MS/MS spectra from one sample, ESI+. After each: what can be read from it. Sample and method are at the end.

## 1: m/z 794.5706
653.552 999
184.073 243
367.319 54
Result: Composition C45H81NO8P+; not identified further. Eluted at 426 s.
Peak assignments: m/z 184.073 C5H15NO4P+ | m/z 367.319 C23H43O3+ | m/z 653.552 C43H73O4+

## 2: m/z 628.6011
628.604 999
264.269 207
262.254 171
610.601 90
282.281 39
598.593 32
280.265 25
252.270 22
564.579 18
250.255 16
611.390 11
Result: ceramide; Cer 42:3;O2; C42H79NO3; [M+H-H2O]+. Eluted at 453 s.
Peak assignments: m/z 264.269 C18H34N+ | m/z 598.593 C41H76NO+ | m/z 628.604 C42H78NO2+ (precursor)

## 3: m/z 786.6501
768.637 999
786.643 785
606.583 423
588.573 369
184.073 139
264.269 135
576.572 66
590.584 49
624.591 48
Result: Likely formula C45H87NO9 ([M+H]+, ion C45H88NO9+). Class: Fatty Acyls. Eluted at 448 s.
Peak assignments: m/z 184.073 C9H12O4+• | m/z 264.269 C18H34N+ | m/z 576.572 C38H74NO2+ | m/z 588.573 C39H74NO2+ | m/z 590.584 C39H76NO2+ | m/z 606.583 C39H76NO3+ | m/z 624.591 C39H78NO4+ | m/z 768.637 C45H86NO8+ | m/z 786.643 C45H88NO9+ (precursor)

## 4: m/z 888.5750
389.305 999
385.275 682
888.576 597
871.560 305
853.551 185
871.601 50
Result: Composition C50H83NO10P+; not identified further. Eluted at 309 s.
Peak assignments: m/z 385.275 C25H37O3+ | m/z 389.305 C25H41O3+ | m/z 888.576 C50H83NO10P+ (precursor)

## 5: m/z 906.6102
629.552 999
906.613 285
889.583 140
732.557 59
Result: Composition C47H89NO13P+; not identified further. Eluted at 365 s.
Peak assignments: m/z 889.583 C47H86O13P+ | m/z 906.613 C47H89NO13P+ (precursor)

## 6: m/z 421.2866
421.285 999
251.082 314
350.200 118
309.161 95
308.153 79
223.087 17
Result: Likely formula C27H36N2O2 ([M+H]+, ion C27H37N2O2+). Eluted at 293 s.
Candidates for C27H36N2O2 [M+H]+, with the chance of each: CCCCCCCCNc1ccc(NCCCCC)c2c1C(=O)c1ccccc1C2=O (in silico): 0.14 | 1-(2-ethylhexylamino)-4-(pentylamino)anthracene-9,10-dione, CCCCCNc1ccc(NCC(CC)CCCC)c2c1C(=O)c1ccccc1C2=O: 0.06 | CCCCC(CC)CNc1ccc(NCCC(C)C)c2c1C(=O)c1ccccc1C2=O: 0.04 | not listed: 0.76
Peak assignments: m/z 223.087 C14H11N2O+ | m/z 251.082 C15H11N2O2+ | m/z 308.153 C19H20N2O2+• | m/z 350.200 C22H26N2O2+• | m/z 421.285 C27H37N2O2+ (precursor)

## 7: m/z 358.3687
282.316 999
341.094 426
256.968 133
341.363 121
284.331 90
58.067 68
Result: Composition C22H48NO2+; not identified further. Eluted at 340 s.
Peak assignments: m/z 282.316 C19H40N+ | m/z 284.331 C19H42N+

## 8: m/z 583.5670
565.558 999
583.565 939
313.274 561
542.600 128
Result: Composition C37H75O4+; not identified further. Eluted at 532 s.
Peak assignments: m/z 313.274 C19H37O3+ | m/z 565.558 C37H73O3+ | m/z 583.565 C37H75O4+ (precursor)

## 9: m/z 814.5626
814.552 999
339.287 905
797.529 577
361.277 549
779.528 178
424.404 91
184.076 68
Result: Composition C44H81NO10P+; not identified further. Class: Glycerophospholipids. Eluted at 313 s.
Peak assignments: m/z 184.076 C12H10NO+ | m/z 339.287 C21H39O3+ | m/z 361.277 C26H35N+• | m/z 797.529 C44H78O10P+ | m/z 814.552 C44H81NO10P+ (precursor)

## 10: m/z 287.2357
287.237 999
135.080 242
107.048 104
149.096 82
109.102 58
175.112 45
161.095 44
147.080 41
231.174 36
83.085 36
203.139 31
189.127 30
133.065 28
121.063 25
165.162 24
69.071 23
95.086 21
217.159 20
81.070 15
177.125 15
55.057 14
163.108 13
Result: Composition C20H31O+; not identified further. Eluted at 274 s.
Peak assignments: m/z 81.070 C6H9+ | m/z 83.085 C6H11+ | m/z 95.086 C7H11+ | m/z 107.048 C7H7O+ | m/z 109.102 C8H13+ | m/z 133.065 C9H9O+ | m/z 135.080 C9H11O+ | m/z 147.080 C10H11O+ | m/z 149.096 C10H13O+ | m/z 161.095 C11H13O+ | m/z 175.112 C12H15O+ | m/z 189.127 C13H17O+ | m/z 217.159 C15H21O+ | m/z 231.174 C16H23O+ | m/z 287.237 C20H31O+ (precursor)

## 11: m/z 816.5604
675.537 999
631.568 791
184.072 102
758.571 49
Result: The ion is best explained as C47H79NO8P+. Eluted at 390 s.
Peak assignments: m/z 184.072 C5H15NO4P+ | m/z 675.537 C45H71O4+

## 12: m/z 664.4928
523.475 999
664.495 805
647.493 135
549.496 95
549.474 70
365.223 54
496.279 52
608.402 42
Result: Fragments are those of a phosphatidylethanolamine. Mass fits PE 30:0, C35H70NO8P, as [M+H]+. Eluted at 363 s.
Peak assignments: m/z 365.223 C21H34O3P+ | m/z 664.495 C35H71NO8P+ (precursor)

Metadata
Organism or sample type: Mus musculus
Material: dorsal root ganglia
Treatment: high-fat diet plus streptozotocin, diet reversed to control
Time: 24 weeks of age
Strain: C57BL/6
Study: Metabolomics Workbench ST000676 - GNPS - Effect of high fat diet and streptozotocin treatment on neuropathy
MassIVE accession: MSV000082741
